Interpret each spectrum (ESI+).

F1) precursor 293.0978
VS, > 50 % | 132.0659 [C5H10NO3+] / 160.0605 [C6H10NO4+ from *CCN(CC(=O)O)CC(=O)O]
S, 20–50 % | 90.9767
M, 5–20 % | 86.0602 [C4H8NO+] / 88.0394 [C3H6NO2+] / 95.0856 [C7H11+] / 114.0553 [C5H8NO2+] / 158.9645 / 161.0641 / 293.0984 [precursor]
EDTA, O=C(O)CN(CCN(CC(=O)O)CC(=O)O)CC(=O)O; C10H16N2O8, [M+H]+. No standard was run. Class: Carboxylic acids and derivatives. Estimated probability 0.91. Retention time: 242 s.
Ranked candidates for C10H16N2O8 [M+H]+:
EDTA, O=C(O)CN(CCN(CC(=O)O)CC(=O)O)CC(=O)O: 0.91
something else: 0.09

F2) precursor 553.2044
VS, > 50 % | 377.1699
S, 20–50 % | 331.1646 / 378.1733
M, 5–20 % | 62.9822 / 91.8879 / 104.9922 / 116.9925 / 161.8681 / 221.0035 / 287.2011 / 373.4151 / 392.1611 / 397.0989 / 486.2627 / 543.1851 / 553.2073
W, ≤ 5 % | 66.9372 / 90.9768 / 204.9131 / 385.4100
No confident match or formula. Retention time: 276 s.

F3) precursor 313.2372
VS, > 50 % | 277.2165 [C18H29O2+] / 295.2270 [C18H31O3+]
S, 20–50 % | 95.0856 [C7H11+] / 109.1013 [C8H13+] / 121.1013 [C9H13+] / 296.2305
M, 5–20 % | 57.0704 [C4H9+] / 67.0546 [C5H7+] / 69.0701 [C5H9+] / 71.0494 [C4H7O+] / 79.0545 [C6H7+] / 79.9124 / 81.0701 [C6H9+] / 83.0858 [C6H11+] / 93.0701 [C7H9+] / 95.0491 [C6H7O+] / 107.0857 [C8H11+] / 119.0860 [C9H11+] / 123.0806 [C8H11O+] / 123.1170 [C9H15+] / 135.0806 [C9H11O+] / 135.1172 [C10H15+] / 137.0962 [C9H13O+] / 149.0602 [C9H9O2+] / 149.0963 [C10H13O+] / 206.0204 / 225.0424 / 230.1652 / 248.9008 / 255.1130 / 311.2113
Likely formula C18H32O4 ([M+H]+, ion C18H33O4+). Estimated probability 0.78. Retention time: 302 s.

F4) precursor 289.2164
VS, > 50 % | 85.0649 [C5H9O+]
S, 20–50 % | 90.9768 / 249.1851 [C16H25O2+]
M, 5–20 % | 86.0682 / 91.8884 / 95.0857 [C7H11+] / 109.1013 [C8H13+] / 184.8891 / 220.9348 / 271.2059 [C19H27O+] / 289.2160 [precursor]
W, ≤ 5 % | 57.0704 [C4H9+] / 101.0598 [C5H9O2+] / 102.1167 / 104.0096 / 107.0490 [C7H7O+] / 154.1867 / 250.8491 / 272.2083
Composition C19H29O2+; not identified further. Estimated probability 0.95. Retention time: 310 s.

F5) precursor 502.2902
VS, > 50 % | 459.2485 [C21H41NaO7P+]
S, 20–50 % | 120.9663 / 195.0036 [C3H9NaO6P+] / 339.2897 [C21H39O3+] / 441.2375 [C21H39NaO6P+] / 460.2526
M, 5–20 % | 69.0702 / 81.0701 [C6H9+] / 90.9767 / 95.0856 [C7H11+] / 97.1014 [C7H13+] / 135.1172 [C10H15+] / 145.9982 [C2H6NNaO3P+] / 176.9926 [C3H7NaO5P+] / 340.2929 / 379.2818 [C21H40NaO4+] / 450.0660 / 502.2898 [precursor]
W, ≤ 5 % | 55.0548 / 67.0546 / 83.0856 [C6H11+] / 155.9769 / 164.0086 [C2H8NNaO4P+]
[M+Na]+ of LPE 18:1, C23H46NO7P; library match, given at the level the spectrum supports. Double-bond position and branching are not determined. (lysophosphatidylethanolamine). Retention time: 318 s.

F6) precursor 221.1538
VS, > 50 % | 105.0701 [C8H9+] / 161.1325 [C12H17+]
S, 20–50 % | 91.0542 [C7H7+] / 109.0650 [C7H9O+] / 119.0858 [C9H11+] / 151.0755 [C9H11O2+] / 221.1540 [precursor]
M, 5–20 % | 79.0544 [C6H7+] / 79.9363 / 81.0701 [C6H9+] / 90.9767 / 93.0699 [C7H9+] / 95.0490 [C6H7O+] / 95.0854 [C7H11+] / 106.0736 / 107.0856 [C8H11+] / 111.9684 / 112.9671 / 119.0494 [C8H7O+] / 120.0889 / 123.0807 [C8H11O+] / 133.1016 [C10H13+] / 135.9700 / 137.0601 [C8H9O2+] / 139.9637 / 140.9620 / 147.1173 [C11H15+] / 149.0965 [C10H13O+] / 153.9803 / 157.9738 / 162.1359 / 163.1484 [C12H19+] / 163.8355 / 165.0912 [C10H13O2+] / 175.1484 [C13H19+] / 203.1437 [C14H19O+]
Composition C14H21O2+; not identified further. Estimated probability 0.99. Retention time: 367 s.

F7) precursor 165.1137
VS, > 50 % | 124.0873 [C6H10N3+]
S, 20–50 % | 120.0811 / 148.0872 [C8H10N3+] / 165.1136 [precursor]
M, 5–20 % | 59.0609 [C2H7N2+] / 83.0605 [C4H7N2+] / 84.9598 / 107.0605 [C6H7N2+] / 125.0713 / 125.0825 [C5H9N4+]
W, ≤ 5 % | 115.9643
Composition C8H13N4+; not identified further. Estimated probability 1.00. Retention time: 393 s.

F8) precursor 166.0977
VS, > 50 % | 124.0873 [C6H10N3+]
S, 20–50 % | 120.0810 / 166.0977 [precursor]
M, 5–20 % | 59.0608 [C2H7N2+] / 83.0606 [C4H7N2+] / 84.9599 / 107.0605 [C6H7N2+] / 107.0856 / 121.1014 / 125.0713 [C6H9N2O+] / 125.0825 / 125.0903 / 148.0871 [C8H10N3+] / 149.0963
W, ≤ 5 % | 115.9642 / 125.1076
Composition C8H12N3O+; not identified further. Estimated probability 0.99. Retention time: 399 s.

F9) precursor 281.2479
VS, > 50 % | 57.0704 [C4H9+] / 69.0703 [C5H9+] / 81.0701 [C6H9+] / 83.0857 [C6H11+] / 95.0856 [C7H11+] / 97.1013 [C7H13+]
S, 20–50 % | 55.0548 [C4H7+] / 67.0547 [C5H7+] / 71.0859 [C5H11+] / 85.1013 [C6H13+] / 90.9767 / 93.0700 [C7H9+] / 107.0858 [C8H11+] / 109.1013 [C8H13+] / 111.1170 [C8H15+] / 119.0858 [C9H11+] / 123.1172 [C9H15+] / 133.1019 [C10H13+] / 135.1172 [C10H15+] / 137.0967 [C9H13O+] / 147.1172 [C11H15+] / 161.1326 / 245.2268 [C18H29+]
M, 5–20 % | 64.9779 / 91.0544 [C7H7+] / 91.8879 / 105.0701 [C8H9+] / 121.1015 [C9H13+] / 123.0807 [C8H11O+] / 149.1328 [C11H17+] / 151.1121 [C10H15O+] / 163.1480 [C12H19+] / 165.1277 [C11H17O+] / 175.1485 / 179.1436 [C12H19O+] / 263.2368 [C18H31O+]
Composition C18H33O2+; not identified further. Estimated probability 1.00. Retention time: 405 s.

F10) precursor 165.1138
VS, > 50 % | 124.0873 [C6H10N3+]
S, 20–50 % | 83.0605 [C4H7N2+] / 107.0605 [C6H7N2+] / 120.0810 / 148.0872 [C8H10N3+] / 165.1137 [precursor]
M, 5–20 % | 59.0609 [C2H7N2+] / 123.0792 / 125.0714 / 125.0825 [C5H9N4+]
W, ≤ 5 % | 107.0856 / 115.9643 / 122.0716 [C6H8N3+]
Composition C8H13N4+; not identified further. Estimated probability 1.00. Retention time: 405 s.

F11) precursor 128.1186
VS, > 50 % | 111.0919 [C6H11N2+]
S, 20–50 % | 59.0609 [C2H7N2+] / 70.0655 [C4H8N+] / 85.0762 [C4H9N2+]
M, 5–20 % | 60.0449 / 82.0653 [C5H8N+] / 83.0605 [C4H7N2+] / 84.0810 [C5H10N+] / 86.0065 / 86.0601 / 112.0952 / 128.1185 [precursor]
W, ≤ 5 % | 58.0656 [C3H8N+] / 72.0811 [C4H10N+] / 100.0757 / 111.9685
Composition C6H14N3+; not identified further. Estimated probability 1.00. Retention time: 408 s.
Ranked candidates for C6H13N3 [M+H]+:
2-(2-methyl-4,5-dihydroimidazol-1-yl)ethanamine, CC1=NCCN1CCN: 0.10
something else: 0.90

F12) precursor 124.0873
VS, > 50 % | 124.0873 [precursor]
M, 5–20 % | 83.0605 [C4H7N2+] / 84.0445
W, ≤ 5 % | 56.0500 [C3H6N+] / 59.0609 [C2H7N2+] / 68.0498 [C4H6N+] / 81.0449 [C4H5N2+] / 82.0527 / 96.0683 / 97.0761 [C5H9N2+] / 107.0605 [C6H7N2+]
Composition C6H10N3+; not identified further. Estimated probability 0.96. Retention time: 410 s.

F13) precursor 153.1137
VS, > 50 % | 89.0020 / 112.0871 [C5H10N3+] / 153.1137 [precursor]
S, 20–50 % | 70.0655 [C4H8N+] / 88.0044 / 95.0604 [C5H7N2+] / 98.0074 / 100.0142 / 101.0121 / 110.0715 [C5H8N3+] / 111.0919 [C6H11N2+] / 113.9639 / 117.9598 / 136.0876 [C7H10N3+]
M, 5–20 % | 59.0609 [C2H7N2+] / 71.0608 [C3H7N2+] / 72.0811 [C4H10N+] / 72.9375 / 79.9969 / 83.0607 [C4H7N2+] / 85.0762 [C4H9N2+] / 90.0008 / 93.0702 / 95.0856 / 97.0098 / 97.0763 [C5H9N2+] / 100.0110 / 109.0764 [C6H9N2+] / 111.0793 / 113.1076 [C6H13N2+] / 114.1027 [C5H12N3+] / 115.9646 / 126.1031 [C6H12N3+] / 133.9755 / 135.9705 / 140.9762
Composition C7H13N4+; not identified further. Estimated probability 1.00. Retention time: 411 s.

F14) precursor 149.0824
VS, > 50 % | 67.0294 [C3H3N2+]
S, 20–50 % | 107.0605 [C6H7N2+] / 108.0683 [C6H8N2+•] / 122.0716 [C6H8N3+] / 149.0824 [precursor]
M, 5–20 % | 66.0343 [C4H4N+] / 81.0451 [C4H5N2+] / 108.0560 [C5H6N3+] / 108.9045 / 109.0638 / 109.0762 [C6H9N2+] / 110.0717 [C5H8N3+] / 110.0840 / 111.0794 / 124.0874 / 140.0825
W, ≤ 5 % | 80.0498 [C5H6N+] / 87.0044
Composition C7H9N4+; not identified further. Estimated probability 1.00. Retention time: 411 s.

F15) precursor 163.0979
VS, > 50 % | 122.0715 [C6H8N3+] / 163.0978 [precursor]
S, 20–50 % | 54.0344 [C3H4N+] / 81.0449 [C4H5N2+] / 82.0527 / 83.0605 [C4H7N2+] / 123.0792 [C6H9N3+•] / 124.0871 [C6H10N3+] / 136.0874 [C7H10N3+] / 148.0872
M, 5–20 % | 59.0608 [C2H7N2+] / 95.0604 [C5H7N2+] / 97.0761 [C5H9N2+] / 107.0606 [C6H7N2+] / 107.0856 / 120.0558 [C6H6N3+] / 121.0638 / 121.0763 [C7H9N2+] / 123.0667 [C5H7N4+] / 123.0748 / 140.0823
W, ≤ 5 % | 68.0498 [C4H6N+] / 113.9640 / 121.1013 / 124.0829 / 146.0715 [C8H8N3+]
Composition C8H11N4+; not identified further. Estimated probability 1.00. Retention time: 420 s.

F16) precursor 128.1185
VS, > 50 % | 70.0655 [C4H8N+] / 111.0919 [C6H11N2+]
S, 20–50 % | 85.0762 [C4H9N2+]
M, 5–20 % | 59.0608 [C2H7N2+] / 60.0448 / 83.0605 [C4H7N2+] / 112.0952 / 128.1185 [precursor]
W, ≤ 5 % | 84.0809 [C5H10N+]
Composition C6H14N3+; not identified further. Estimated probability 1.00. Retention time: 420 s.
Ranked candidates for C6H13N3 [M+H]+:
2-(2-methyl-4,5-dihydroimidazol-1-yl)ethanamine, CC1=NCCN1CCN: 0.10
something else: 0.90

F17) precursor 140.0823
VS, > 50 % | 98.0714 [C4H8N3+]
S, 20–50 % | 74.0967 / 116.9721 / 122.0715 [C6H8N3+] / 140.0823 [precursor]
M, 5–20 % | 56.0500 [C3H6N+] / 58.0292 [C2H4NO+] / 58.0656 [C3H8N+] / 59.0609 [C2H7N2+] / 70.0654 [C4H8N+] / 81.0449 [C4H5N2+] / 85.0285 / 95.0604 [C5H7N2+] / 97.0761 [C5H9N2+] / 98.0966 / 98.9614 / 99.0554 [C4H7N2O+] / 99.0747 / 99.0919 / 100.0507 [C3H6N3O+] / 100.0869 / 113.9639
W, ≤ 5 % | 57.0452 [C2H5N2+] / 82.0653 [C5H8N+] / 83.0606 [C4H7N2+]
Likely formula C6H9N3O ([M+H]+, ion C6H10N3O+). Estimated probability 0.91. Retention time: 421 s.

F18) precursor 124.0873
VS, > 50 % | 124.0873 [precursor]
M, 5–20 % | 82.0527 / 83.0605 [C4H7N2+] / 84.0445
W, ≤ 5 % | 54.0344 [C3H4N+] / 56.0500 [C3H6N+] / 59.0609 [C2H7N2+] / 68.0498 [C4H6N+] / 70.0654 [C4H8N+] / 81.0449 [C4H5N2+] / 95.0604 [C5H7N2+] / 96.0683 / 97.0761 [C5H9N2+] / 107.0605 [C6H7N2+]
Composition C6H10N3+; not identified further. Estimated probability 1.00. Retention time: 421 s.

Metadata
Species: Homo sapiens
Acquired on: Q Exactive
Study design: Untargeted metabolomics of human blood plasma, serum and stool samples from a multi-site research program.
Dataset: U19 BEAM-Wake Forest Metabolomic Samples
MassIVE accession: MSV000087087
